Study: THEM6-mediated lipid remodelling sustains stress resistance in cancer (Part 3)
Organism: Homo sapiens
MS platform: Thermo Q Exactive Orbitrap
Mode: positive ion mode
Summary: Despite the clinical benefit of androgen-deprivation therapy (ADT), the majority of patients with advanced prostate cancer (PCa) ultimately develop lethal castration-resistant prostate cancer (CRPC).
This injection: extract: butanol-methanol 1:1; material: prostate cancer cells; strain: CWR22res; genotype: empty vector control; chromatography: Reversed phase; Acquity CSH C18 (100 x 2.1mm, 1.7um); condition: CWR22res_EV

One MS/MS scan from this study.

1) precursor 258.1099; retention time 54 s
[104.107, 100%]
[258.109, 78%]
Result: Composition C8H21NO6P+; not identified further.
Assigned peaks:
- 258.109: C8H21NO6P+ precursor
- 104.107: C5H14NO+
